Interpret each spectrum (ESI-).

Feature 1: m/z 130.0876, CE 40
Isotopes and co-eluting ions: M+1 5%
130.0876/100 precursor,
88.0408/4 C3H6NO2-,
61.9884/2,
112.0407/1
Annotation?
Composition C6H12NO2-; not identified further. Confidence 1.00. Retention time: 0.0 min.

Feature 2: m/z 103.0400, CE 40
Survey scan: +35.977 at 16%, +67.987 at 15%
59.0137/100 C2H3O2-,
73.0298/76 C3H5O2-,
103.0401/60 precursor,
86.0702/19,
61.9883/18,
50.0197/16,
57.0345/15 C3H5O-
Annotation?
Composition C4H7O3-; not identified further. Confidence 1.00. Retention time: 0.6 min.

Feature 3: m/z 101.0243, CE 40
59.0137/100 C2H3O2-,
60.0171/99,
57.0344/72 C3H5O-,
58.0296/47,
73.0299/33 C3H5O2-
What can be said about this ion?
Composition C4H5O3-; not identified further. Confidence 1.00. Retention time: 0.6 min.

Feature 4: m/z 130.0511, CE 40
88.0408/100 C3H6NO2-,
86.0615/37 C4H8NO-
What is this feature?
Composition C5H8NO3-; not identified further. Confidence 1.00. Retention time: 0.8 min.

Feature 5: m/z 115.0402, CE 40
115.0404/100 precursor,
71.0140/100 C3H3O2-,
71.0503/94 C4H7O-,
97.9315/79,
73.0408/53
What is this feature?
Likely formula C5H8O3 ([M-H]-, ion C5H7O3-). Confidence 0.96. Retention time: 1.1 min.
Chance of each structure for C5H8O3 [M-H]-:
32% Levulinic acid, CC(=O)CCC(=O)O
3% 2-Oxopentanoic acid, CCCC(=O)C(=O)O
65% not listed

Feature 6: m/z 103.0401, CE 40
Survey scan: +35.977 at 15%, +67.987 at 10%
59.0138/100 C2H3O2-,
73.0298/85 C3H5O2-,
103.0402/61 precursor,
57.0345/23 C3H5O-,
97.8641/17
Annotation?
Composition C4H7O3-; not identified further. Confidence 1.00. Retention time: 1.2 min.

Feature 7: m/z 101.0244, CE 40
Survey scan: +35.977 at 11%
59.0137/100 C2H3O2-,
60.0173/77,
101.0244/62 precursor,
73.0297/59 C3H5O2-,
57.0344/49 C3H5O-,
80.8694/30,
54.0636/27,
58.0295/27
Annotation?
Composition C4H5O3-; not identified further. Confidence 1.00. Retention time: 1.2 min.

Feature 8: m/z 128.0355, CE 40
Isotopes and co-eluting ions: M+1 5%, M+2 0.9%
128.0356/100 precursor,
82.0300/3 C4H4NO-,
85.0045/1,
95.8795/1,
70.9052/1,
84.0462/1 C4H6NO-
Which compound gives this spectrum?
Composition C5H6NO3-; not identified further. Confidence 1.00. Retention time: 1.4 min.

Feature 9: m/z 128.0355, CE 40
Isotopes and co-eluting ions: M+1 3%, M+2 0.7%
128.0356/100 precursor,
82.0302/3 C4H4NO-,
75.8959/1,
102.0084/1
Annotation?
Composition C5H6NO3-; not identified further. Confidence 1.00. Retention time: 1.8 min.

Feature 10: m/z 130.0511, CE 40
88.0408/100 C3H6NO2-,
93.0313/38,
50.9031/32
What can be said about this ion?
Composition C5H8NO3-; not identified further. Confidence 1.00. Retention time: 2.8 min.

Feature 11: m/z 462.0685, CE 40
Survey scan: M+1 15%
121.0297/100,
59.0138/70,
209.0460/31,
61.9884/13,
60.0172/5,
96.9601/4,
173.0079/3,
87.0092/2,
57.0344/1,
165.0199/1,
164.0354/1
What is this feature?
No confident match or formula. Retention time: 3.1 min.

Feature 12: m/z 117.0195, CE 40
73.0299/100 C3H5O2-,
99.9260/92,
59.0137/28 C2H3O2-,
117.0198/28 precursor,
99.0089/21 C4H3O3-,
91.8656/8,
107.9424/7
Identity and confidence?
Composition C4H5O4-; not identified further. Confidence 1.00. Retention time: 3.1 min.

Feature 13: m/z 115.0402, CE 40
71.0503/100 C4H7O-,
115.0403/89 precursor,
71.0139/57 C3H3O2-,
73.0408/42,
97.9313/40,
73.0299/27 C3H5O2-,
59.0137/25 C2H3O2-,
67.9148/24,
81.0879/23,
66.9756/21
Identity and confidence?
Likely formula C5H8O3 ([M-H]-, ion C5H7O3-). Confidence 0.93. Retention time: 3.1 min.

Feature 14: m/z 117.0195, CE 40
73.0297/100 C3H5O2-,
99.9258/52,
117.0196/40 precursor,
59.0138/20 C2H3O2-,
99.0088/13 C4H3O3-,
71.0504/6,
58.0435/3
What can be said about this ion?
Composition C4H5O4-; not identified further. Confidence 1.00. Retention time: 3.5 min.

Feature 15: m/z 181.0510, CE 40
166.0275/100 C8H6O4-•,
59.0137/24 C2H3O2-,
181.0511/21 precursor,
96.9601/13,
136.0278/6,
137.0611/5 C8H9O2-,
138.0203/5,
163.0770/5,
108.0220/4,
122.0373/4,
118.0292/3,
136.0177/2,
121.1330/2,
79.9578/2
What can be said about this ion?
Composition C9H9O4-; not identified further. Confidence 1.00. Retention time: 3.5 min.

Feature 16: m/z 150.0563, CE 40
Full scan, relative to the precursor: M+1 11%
150.0564/100 precursor,
107.0378/45 C6H5NO-•,
136.0165/14,
108.0458/5 C6H6NO-
What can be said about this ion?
Composition C8H8NO2-; not identified further. Confidence 1.00. Retention time: 3.7 min.

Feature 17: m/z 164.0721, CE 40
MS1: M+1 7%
147.0455/100 C9H7O2-,
164.0721/41 precursor,
72.0093/30 C2H2NO2-,
121.0298/7 C7H5O2-,
91.0557/4 C7H7-,
93.0349/4,
149.0102/3,
103.0555/3 C8H7-,
148.0491/2,
162.0562/2,
135.0459/2,
127.0566/2,
51.0320/2
Annotation?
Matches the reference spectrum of Phenylalanine. Formula C9H11NO2, ion [M-H]-, structure NC(Cc1ccccc1)C(=O)O. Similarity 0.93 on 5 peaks. Retention time: 3.7 min.

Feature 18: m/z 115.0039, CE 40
71.0140/100 C3H3O2-,
71.0505/59,
115.0039/29 precursor,
54.8981/21
Best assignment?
Likely formula C4H4O4 ([M-H]-, ion C4H3O4-). Confidence 0.96. Retention time: 3.9 min.
Chance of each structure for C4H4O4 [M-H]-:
33% Fumaric acid, O=C(O)C=CC(=O)O
3% 3-hydroxy-4-oxobut-2-enoic acid, O=CC(O)=CC(=O)O
3% 3-formyloxyprop-2-enoic acid, O=COC=CC(=O)O
61% not listed

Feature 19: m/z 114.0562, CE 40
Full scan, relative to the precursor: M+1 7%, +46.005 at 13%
71.0140/100 C3H3O2-,
114.0562/73 precursor,
87.0091/5,
66.0350/2
What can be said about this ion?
Likely formula C5H9NO2 ([M-H]-, ion C5H8NO2-). Confidence 0.99. Retention time: 5.0 min.
Chance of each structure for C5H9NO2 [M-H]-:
12% 3-aminocyclobutane-1-carboxylic acid, NC1CC(C(=O)O)C1
5% 4-methylazetidine-2-carboxylic acid, CC1CC(C(=O)O)N1
4% 1-methylazetidine-2-carboxylic acid, CN1CCC1C(=O)O
4% 2-aminocyclobutane-1-carboxylic acid, NC1CCC1C(=O)O
75% not listed

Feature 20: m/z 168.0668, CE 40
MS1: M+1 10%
150.0564/100 C8H8NO2-,
122.0614/57 C7H8NO-,
132.8681/45,
166.0512/30,
138.0565/23 C7H8NO2-,
168.0667/20 precursor,
108.0457/13 C6H6NO-,
125.0973/8,
121.0536/6,
151.0601/4,
135.0328/4,
66.9597/3,
57.0345/2,
73.9446/2
Which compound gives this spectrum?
Level 2: pyridoxine | C8H11NO3 | [M-H]- | Cc1ncc(CO)c(CO)c1O. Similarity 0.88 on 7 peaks. Retention time: 5.0 min.

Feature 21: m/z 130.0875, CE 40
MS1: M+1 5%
130.0876/100 precursor,
59.0137/10 C2H3O2-,
86.0334/3,
88.0408/2 C3H6NO2-,
85.0664/2 C5H9O-,
87.0456/2 C4H7O2-,
98.9453/2,
78.0154/2,
100.0383/1,
77.9121/1
What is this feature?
Likely formula C6H13NO2 ([M-H]-, ion C6H12NO2-). Confidence 0.95. Retention time: 5.6 min.
Chance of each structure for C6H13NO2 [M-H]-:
11% beta-Homovaline, CC(C)C(N)CC(=O)O
4% 3-Aminocaproic acid, CCCC(N)CC(=O)O
85% not listed

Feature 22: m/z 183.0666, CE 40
57.0345/100 C3H5O-,
139.1133/52,
141.0923/16,
123.0819/14,
59.0138/11 C2H3O2-,
139.0767/7 C8H11O2-,
80.9172/6,
165.0923/6,
69.0347/6 C4H5O-,
113.0611/5 C6H9O2-,
111.0817/5 C7H11O-,
85.0665/5 C5H9O-,
183.0672/5 precursor,
97.0661/4 C6H9O-,
127.0400/3,
71.0504/3,
112.9868/2,
83.0508/2,
125.0614/2,
112.0409/2,
121.0662/2
Annotation?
Composition C9H11O4-; not identified further. Confidence 0.97. Retention time: 5.7 min.

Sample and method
Organism or sample type: Mus musculus
Mass spectrometer: Thermo Q Exactive Plus Orbitrap
Study design: Bone marrow-derived macrophages from wild-type and ApoE-knockout mice were profiled by HILIC LC-MS metabolomics to test how ApoE affects mitochondrial and central carbon metabolism. Wild-type cells were also stimulated with IL-4.
This injection: treatment: untreated; material: bone marrow-derived macrophages; genotype: wild type; chromatography: HILIC; XBridge Amide (100 x 4.6mm, 3.5um)
Data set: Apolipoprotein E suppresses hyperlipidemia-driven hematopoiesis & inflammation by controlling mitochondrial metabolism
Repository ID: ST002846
